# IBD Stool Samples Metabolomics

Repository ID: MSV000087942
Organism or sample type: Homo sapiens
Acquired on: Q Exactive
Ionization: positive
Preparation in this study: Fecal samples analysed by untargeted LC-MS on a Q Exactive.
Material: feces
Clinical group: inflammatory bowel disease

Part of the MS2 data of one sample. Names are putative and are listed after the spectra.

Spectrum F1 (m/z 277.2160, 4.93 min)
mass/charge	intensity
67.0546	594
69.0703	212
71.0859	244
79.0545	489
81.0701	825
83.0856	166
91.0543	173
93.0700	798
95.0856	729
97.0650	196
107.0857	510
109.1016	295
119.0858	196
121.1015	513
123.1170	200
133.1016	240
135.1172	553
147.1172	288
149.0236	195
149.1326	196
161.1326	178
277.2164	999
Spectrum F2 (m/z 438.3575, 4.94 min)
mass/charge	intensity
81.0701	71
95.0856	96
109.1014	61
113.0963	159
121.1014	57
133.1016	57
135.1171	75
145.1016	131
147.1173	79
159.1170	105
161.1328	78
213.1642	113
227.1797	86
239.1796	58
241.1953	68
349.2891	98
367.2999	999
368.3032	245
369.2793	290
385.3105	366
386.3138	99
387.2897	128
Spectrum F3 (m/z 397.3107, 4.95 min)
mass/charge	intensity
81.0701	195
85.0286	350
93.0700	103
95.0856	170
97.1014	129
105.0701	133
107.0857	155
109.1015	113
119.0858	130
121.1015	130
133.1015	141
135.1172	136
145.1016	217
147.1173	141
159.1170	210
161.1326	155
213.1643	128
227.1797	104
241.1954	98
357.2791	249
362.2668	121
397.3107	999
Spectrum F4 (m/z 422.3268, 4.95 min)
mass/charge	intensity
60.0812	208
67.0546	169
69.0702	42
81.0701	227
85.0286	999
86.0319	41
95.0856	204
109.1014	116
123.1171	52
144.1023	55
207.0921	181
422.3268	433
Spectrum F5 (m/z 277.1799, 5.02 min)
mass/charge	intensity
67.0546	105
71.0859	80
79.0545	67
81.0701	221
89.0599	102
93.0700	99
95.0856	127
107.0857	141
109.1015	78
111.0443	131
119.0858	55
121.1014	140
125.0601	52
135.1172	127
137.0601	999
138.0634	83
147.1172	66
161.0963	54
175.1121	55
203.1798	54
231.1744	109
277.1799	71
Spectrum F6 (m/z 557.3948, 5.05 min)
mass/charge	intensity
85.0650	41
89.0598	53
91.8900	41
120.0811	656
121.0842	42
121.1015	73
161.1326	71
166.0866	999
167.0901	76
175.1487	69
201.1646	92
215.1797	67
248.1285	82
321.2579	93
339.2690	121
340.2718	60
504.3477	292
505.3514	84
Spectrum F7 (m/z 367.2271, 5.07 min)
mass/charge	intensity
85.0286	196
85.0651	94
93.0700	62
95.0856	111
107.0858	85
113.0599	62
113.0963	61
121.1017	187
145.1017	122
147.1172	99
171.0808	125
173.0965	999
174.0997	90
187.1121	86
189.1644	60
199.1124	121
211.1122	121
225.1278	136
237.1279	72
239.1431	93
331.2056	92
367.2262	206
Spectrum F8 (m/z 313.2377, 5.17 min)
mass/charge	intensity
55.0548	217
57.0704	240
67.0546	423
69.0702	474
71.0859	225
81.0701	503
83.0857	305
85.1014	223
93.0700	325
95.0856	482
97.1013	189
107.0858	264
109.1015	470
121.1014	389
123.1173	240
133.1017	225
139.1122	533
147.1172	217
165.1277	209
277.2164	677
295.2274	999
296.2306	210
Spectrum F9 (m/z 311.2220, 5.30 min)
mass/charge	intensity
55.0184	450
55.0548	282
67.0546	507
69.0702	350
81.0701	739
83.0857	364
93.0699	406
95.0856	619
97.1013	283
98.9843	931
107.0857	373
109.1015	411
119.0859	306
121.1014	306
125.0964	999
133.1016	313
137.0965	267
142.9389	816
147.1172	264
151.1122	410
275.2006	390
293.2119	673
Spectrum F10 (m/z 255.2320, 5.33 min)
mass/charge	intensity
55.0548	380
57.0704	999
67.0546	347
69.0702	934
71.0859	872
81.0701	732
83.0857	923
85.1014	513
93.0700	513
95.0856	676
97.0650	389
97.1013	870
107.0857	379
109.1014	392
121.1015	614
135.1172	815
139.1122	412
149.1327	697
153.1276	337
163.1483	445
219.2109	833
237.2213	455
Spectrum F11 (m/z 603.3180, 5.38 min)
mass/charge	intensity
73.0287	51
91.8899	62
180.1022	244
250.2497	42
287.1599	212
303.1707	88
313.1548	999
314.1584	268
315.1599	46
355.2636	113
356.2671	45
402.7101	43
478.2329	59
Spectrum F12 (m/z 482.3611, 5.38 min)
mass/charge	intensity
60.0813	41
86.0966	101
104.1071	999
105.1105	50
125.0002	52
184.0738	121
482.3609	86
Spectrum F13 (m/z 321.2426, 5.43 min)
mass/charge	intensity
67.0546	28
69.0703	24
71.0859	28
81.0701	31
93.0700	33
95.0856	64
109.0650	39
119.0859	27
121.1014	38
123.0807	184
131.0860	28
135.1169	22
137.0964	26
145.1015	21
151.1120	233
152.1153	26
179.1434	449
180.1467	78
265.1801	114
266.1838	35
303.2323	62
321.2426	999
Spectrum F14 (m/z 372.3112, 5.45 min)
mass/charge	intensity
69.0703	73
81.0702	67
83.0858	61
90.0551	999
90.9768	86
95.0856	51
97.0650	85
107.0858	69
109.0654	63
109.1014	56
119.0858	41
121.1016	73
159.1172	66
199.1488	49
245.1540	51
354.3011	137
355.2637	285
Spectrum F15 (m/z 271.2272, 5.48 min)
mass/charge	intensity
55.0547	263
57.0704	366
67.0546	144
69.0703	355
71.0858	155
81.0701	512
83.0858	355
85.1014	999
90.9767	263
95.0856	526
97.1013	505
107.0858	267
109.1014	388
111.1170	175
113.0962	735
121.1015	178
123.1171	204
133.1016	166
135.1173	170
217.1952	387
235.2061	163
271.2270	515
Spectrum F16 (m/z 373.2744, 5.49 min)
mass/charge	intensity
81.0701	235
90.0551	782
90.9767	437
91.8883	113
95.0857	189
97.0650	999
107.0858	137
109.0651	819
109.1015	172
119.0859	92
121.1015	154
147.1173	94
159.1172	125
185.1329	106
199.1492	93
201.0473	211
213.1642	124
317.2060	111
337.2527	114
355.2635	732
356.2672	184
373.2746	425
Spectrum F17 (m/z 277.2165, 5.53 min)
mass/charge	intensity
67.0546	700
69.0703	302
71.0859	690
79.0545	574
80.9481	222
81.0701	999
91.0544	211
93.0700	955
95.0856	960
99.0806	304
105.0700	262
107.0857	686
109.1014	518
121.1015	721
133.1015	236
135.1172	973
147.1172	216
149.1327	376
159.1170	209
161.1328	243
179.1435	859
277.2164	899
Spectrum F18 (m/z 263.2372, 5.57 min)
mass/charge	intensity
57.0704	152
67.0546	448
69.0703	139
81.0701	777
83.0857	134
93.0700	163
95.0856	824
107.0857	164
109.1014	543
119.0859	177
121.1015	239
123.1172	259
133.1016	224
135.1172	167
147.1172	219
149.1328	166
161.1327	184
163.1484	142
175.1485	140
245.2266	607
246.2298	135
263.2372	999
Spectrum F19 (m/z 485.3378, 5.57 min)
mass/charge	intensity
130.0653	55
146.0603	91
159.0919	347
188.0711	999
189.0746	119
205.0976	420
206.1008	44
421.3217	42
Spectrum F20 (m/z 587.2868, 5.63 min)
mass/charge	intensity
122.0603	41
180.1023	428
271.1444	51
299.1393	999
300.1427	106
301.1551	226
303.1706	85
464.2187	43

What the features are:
F1 (277.2160): Composition C18H29O2+; not identified further.
Fragment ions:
- 67.0546 C5H7+
- 69.0703 C5H9+
- 71.0859 C5H11+
- 79.0545 C6H7+
- 81.0701 C6H9+
- 83.0856 C6H11+
- 91.0543 C7H7+
- 93.0700 C7H9+
- 95.0856 C7H11+
- 97.0650 C6H9O+
- 107.0857 C8H11+
- 109.1016 C8H13+
- 119.0858 C9H11+
- 121.1015 C9H13+
- 123.1170 C9H15+
- 133.1016 C10H13+
- 135.1172 C10H15+
- 147.1172 C11H15+
- 149.1326 C11H17+
- 161.1326 C12H17+
- 277.2164 C18H29O2+ (precursor)
F2 (438.3575): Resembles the [M+NH4]+ spectrum of trihydroxycholestanoic acid (CC(CCCC(C)C1CCC2C3C(O)CC4CC(O)CCC4(C)C3CC(O)C12C)C(=O)O, m/z 468.3684); the precursor differs by -CH2O. 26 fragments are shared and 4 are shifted. Likely C26H44O4, observed as [M+NH4]+. Treat the relationship as a lead only.
Fragment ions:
- 81.0701 C6H9+
- 95.0856 C7H11+
- 109.1014 C8H13+
- 121.1014 C9H13+
- 133.1016 C10H13+
- 135.1171 C10H15+
- 145.1016 C11H13+
- 147.1173 C11H15+
- 159.1170 C12H15+
- 161.1328 C12H17+
- 213.1642 C16H21+
- 227.1797 C17H23+
- 349.2891 C26H37+
- 367.2999 C26H39O+
- 385.3105 C26H41O2+
F3 (397.3107): Composition C27H41O2+; not identified further. Likely class: Steroids and steroid derivatives. (p = 0.98).
Fragment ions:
- 81.0701 C6H9+
- 85.0286 C4H5O2+
- 93.0700 C7H9+
- 95.0856 C7H11+
- 97.1014 C7H13+
- 105.0701 C8H9+
- 107.0857 C8H11+
- 109.1015 C8H13+
- 119.0858 C9H11+
- 121.1015 C9H13+
- 133.1015 C10H13+
- 135.1172 C10H15+
- 145.1016 C11H13+
- 147.1173 C11H15+
- 159.1170 C12H15+
- 161.1326 C12H17+
- 213.1643 C16H21+
- 227.1797 C17H23+
- 241.1954 C18H25+
- 357.2791 C24H37O2+
- 397.3107 C27H41O2+ (precursor)
F4 (422.3268): Composition C25H44NO4+; not identified further. (p = 1.00).
Fragment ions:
- 60.0812 C3H10N+
- 67.0546 C5H7+
- 69.0702 C5H9+
- 81.0701 C6H9+
- 85.0286 C4H5O2+
- 95.0856 C7H11+
- 109.1014 C8H13+
- 123.1171 C9H15+
- 144.1023 C7H14NO2+
- 422.3268 C25H44NO4+ (precursor)
F5 (277.1799): Composition C17H25O3+; not identified further.
Fragment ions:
- 67.0546 C5H7+
- 71.0859 C5H11+
- 79.0545 C6H7+
- 81.0701 C6H9+
- 93.0700 C7H9+
- 95.0856 C7H11+
- 107.0857 C8H11+
- 109.1015 C8H13+
- 111.0443 C6H7O2+
- 119.0858 C9H11+
- 121.1014 C9H13+
- 125.0601 C7H9O2+
- 135.1172 C10H15+
- 137.0601 C8H9O2+
- 147.1172 C11H15+
- 161.0963 C11H13O+
- 175.1121 C12H15O+
- 203.1798 C15H23+
- 231.1744 C16H23O+
- 277.1799 C17H25O3+ (precursor)
F6 (557.3948): C33H53N2O5+; most likely C33H49NO5 as [M+NH4]+. No structure assigned.
Fragment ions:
- 85.0650 C5H9O+
- 120.0811 C8H10N+
- 121.1015 C9H13+
- 161.1326 C12H17+
- 166.0866 C9H12NO2+
- 175.1487 C13H19+
- 201.1646 C15H21+
- 215.1797 C16H23+
- 248.1285 C14H18NO3+
- 321.2579 C24H33+
- 339.2690 C24H35O+
- 504.3477 C33H46NO3+
F7 (367.2271): Composition C24H31O3+; not identified further.
Fragment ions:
- 85.0286 C4H5O2+
- 85.0651 C5H9O+
- 93.0700 C7H9+
- 95.0856 C7H11+
- 107.0858 C8H11+
- 113.0599 C6H9O2+
- 113.0963 C7H13O+
- 121.1017 C9H13+
- 145.1017 C11H13+
- 147.1172 C11H15+
- 171.0808 C12H11O+
- 173.0965 C12H13O+
- 187.1121 C13H15O+
- 189.1644 C14H21+
- 199.1124 C14H15O+
- 211.1122 C15H15O+
- 225.1278 C16H17O+
- 237.1279 C17H17O+
- 239.1431 C17H19O+
- 331.2056 C24H27O+
- 367.2262 C24H31O3+ (precursor)
F8 (313.2377): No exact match. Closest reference: FA 18:2;O ([M+H-H2O]+ 279.2319), shifted by +34.0055 (+H2O2). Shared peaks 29, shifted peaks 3. That gives C18H33O4+. The link is tentative.
Fragment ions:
- 55.0548 C4H7+
- 57.0704 C4H9+
- 67.0546 C5H7+
- 69.0702 C5H9+
- 71.0859 C5H11+
- 81.0701 C6H9+
- 83.0857 C6H11+
- 93.0700 C7H9+
- 95.0856 C7H11+
- 97.1013 C7H13+
- 107.0858 C8H11+
- 109.1015 C8H13+
- 121.1014 C9H13+
- 123.1173 C9H15+
- 133.1017 C10H13+
- 139.1122 C9H15O+
- 147.1172 C11H15+
- 165.1277 C11H17O+
- 277.2164 C18H29O2+
- 295.2274 C18H31O3+
F9 (311.2220): Composition C18H31O4+; not identified further. (p = 1.00).
Fragment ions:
- 55.0184 C3H3O+
- 55.0548 C4H7+
- 67.0546 C5H7+
- 69.0702 C5H9+
- 81.0701 C6H9+
- 83.0857 C6H11+
- 93.0699 C7H9+
- 95.0856 C7H11+
- 97.1013 C7H13+
- 107.0857 C8H11+
- 109.1015 C8H13+
- 119.0859 C9H11+
- 121.1014 C9H13+
- 125.0964 C8H13O+
- 133.1016 C10H13+
- 137.0965 C9H13O+
- 147.1172 C11H15+
- 151.1122 C10H15O+
- 275.2006 C18H27O2+
- 293.2119 C18H29O3+
F10 (255.2320): Composition C16H31O2+; not identified further. (p = 1.00).
Fragment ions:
- 55.0548 C4H7+
- 57.0704 C4H9+
- 67.0546 C5H7+
- 69.0702 C5H9+
- 71.0859 C5H11+
- 81.0701 C6H9+
- 83.0857 C6H11+
- 85.1014 C6H13+
- 93.0700 C7H9+
- 95.0856 C7H11+
- 97.0650 C6H9O+
- 97.1013 C7H13+
- 107.0857 C8H11+
- 109.1014 C8H13+
- 121.1015 C9H13+
- 135.1172 C10H15+
- 139.1122 C9H15O+
- 153.1276 C10H17O+
- 219.2109 C16H27+
- 237.2213 C16H29O+
F11 (603.3180): Composition C34H43N4O6+; not identified further. (p = 0.99).
Fragment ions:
- 73.0287 C3H5O2+
- 180.1022 C10H14NO2+
- 287.1599 C13H23N2O5+
- 303.1707 C17H23N2O3+
- 313.1548 C18H21N2O3+
- 355.2636 C24H35O2+
- 478.2329 C27H32N3O5+
F12 (482.3611): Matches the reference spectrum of LPC O-16:0: C24H52NO6P, ion [M+H]+. The spectrum gives chain length, not branching or attachment site.
Fragment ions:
- 60.0813 C3H10N+
- 86.0966 C5H12N+
- 104.1071 C5H14NO+
- 125.0002 C2H6O4P+
- 184.0738 C5H15NO4P+
- 482.3609 C24H53NO6P+ (precursor)
F13 (321.2426): Composition C20H33O3+; not identified further. (p = 1.00).
Fragment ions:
- 67.0546 C5H7+
- 69.0703 C5H9+
- 71.0859 C5H11+
- 81.0701 C6H9+
- 93.0700 C7H9+
- 95.0856 C7H11+
- 109.0650 C7H9O+
- 119.0859 C9H11+
- 121.1014 C9H13+
- 123.0807 C8H11O+
- 131.0860 C10H11+
- 135.1169 C10H15+
- 137.0964 C9H13O+
- 145.1015 C11H13+
- 151.1120 C10H15O+
- 179.1434 C12H19O+
- 265.1801 C16H25O3+
- 303.2323 C20H31O2+
- 321.2426 C20H33O3+ (precursor)
F14 (372.3112): Composition C21H42NO4+; not identified further.
Fragment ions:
- 69.0703 C5H9+
- 81.0702 C6H9+
- 83.0858 C6H11+
- 90.0551 C3H8NO2+
- 95.0856 C7H11+
- 97.0650 C6H9O+
- 107.0858 C8H11+
- 109.0654 C7H9O+
- 109.1014 C8H13+
- 119.0858 C9H11+
- 121.1016 C9H13+
- 159.1172 C12H15+
- 199.1488 C15H19+
- 354.3011 C21H40NO3+
F15 (271.2272): Level 3: related to FA 18:1;O2, with -C2H4O (-44.0262 Da). (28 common, 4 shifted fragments) So [M+H]+ of C16H30O3. The link is tentative.
Fragment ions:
- 55.0547 C4H7+
- 57.0704 C4H9+
- 67.0546 C5H7+
- 69.0703 C5H9+
- 71.0858 C5H11+
- 81.0701 C6H9+
- 83.0858 C6H11+
- 85.1014 C6H13+
- 95.0856 C7H11+
- 97.1013 C7H13+
- 107.0858 C8H11+
- 109.1014 C8H13+
- 113.0962 C7H13O+
- 121.1015 C9H13+
- 123.1171 C9H15+
- 133.1016 C10H13+
- 135.1173 C10H15+
- 217.1952 C16H25+
- 235.2061 C16H27O+
- 271.2270 C16H31O3+ (precursor)
F16 (373.2744): Composition C24H37O3+; not identified further. Likely class: Steroids and steroid derivatives. (p = 0.99).
Fragment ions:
- 81.0701 C6H9+
- 95.0857 C7H11+
- 97.0650 C6H9O+
- 107.0858 C8H11+
- 109.0651 C7H9O+
- 109.1015 C8H13+
- 119.0859 C9H11+
- 121.1015 C9H13+
- 147.1173 C11H15+
- 159.1172 C12H15+
- 185.1329 C14H17+
- 199.1492 C15H19+
- 213.1642 C16H21+
- 337.2527 C24H33O+
- 355.2635 C24H35O2+
- 373.2746 C24H37O3+ (precursor)
F17 (277.2165): Composition C18H29O2+; not identified further. (p = 1.00).
Fragment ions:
- 67.0546 C5H7+
- 69.0703 C5H9+
- 71.0859 C5H11+
- 79.0545 C6H7+
- 81.0701 C6H9+
- 91.0544 C7H7+
- 93.0700 C7H9+
- 95.0856 C7H11+
- 99.0806 C6H11O+
- 105.0700 C8H9+
- 107.0857 C8H11+
- 109.1014 C8H13+
- 121.1015 C9H13+
- 133.1015 C10H13+
- 135.1172 C10H15+
- 147.1172 C11H15+
- 149.1327 C11H17+
- 159.1170 C12H15+
- 161.1328 C12H17+
- 179.1435 C12H19O+
- 277.2164 C18H29O2+ (precursor)
F18 (263.2372): Composition C18H31O+; not identified further.
Fragment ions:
- 57.0704 C4H9+
- 67.0546 C5H7+
- 69.0703 C5H9+
- 81.0701 C6H9+
- 83.0857 C6H11+
- 93.0700 C7H9+
- 95.0856 C7H11+
- 107.0857 C8H11+
- 109.1014 C8H13+
- 119.0859 C9H11+
- 121.1015 C9H13+
- 123.1172 C9H15+
- 133.1016 C10H13+
- 135.1172 C10H15+
- 147.1172 C11H15+
- 149.1328 C11H17+
- 161.1327 C12H17+
- 163.1484 C12H19+
- 175.1485 C13H19+
- 245.2266 C18H29+
- 263.2372 C18H31O+ (precursor)
F19 (485.3378): C29H45N2O4+; most likely C29H44N2O4 as [M+H]+. No structure assigned. Likely class: Carboxylic acids and derivatives.
Fragment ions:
- 130.0653 C9H8N+
- 146.0603 C9H8NO+
- 159.0919 C10H11N2+
- 188.0711 C11H10NO2+
- 205.0976 C11H13N2O2+
- 421.3217 C28H41N2O+
F20 (587.2868): C33H39N4O6+; most likely C33H38N4O6 as [M+H]+. No structure assigned. Likely class: Tetrapyrroles and derivatives.
Possible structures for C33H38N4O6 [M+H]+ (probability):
- 0.44 C=CC1=C(C)C(=Cc2[nH]c(Cc3[nH]c(CC4NC(=O)C(C)=C4C=C)c(C)c3CCC(=O)O)c(CCC(=O)O)c2C)NC1=O
- 0.56 none of these
Fragment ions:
- 122.0603 C7H8NO+
- 180.1023 C10H14NO2+
- 271.1444 C16H19N2O2+
- 299.1393 C17H19N2O3+
- 301.1551 C17H21N2O3+
- 303.1706 C17H23N2O3+
- 464.2187 C26H30N3O5+
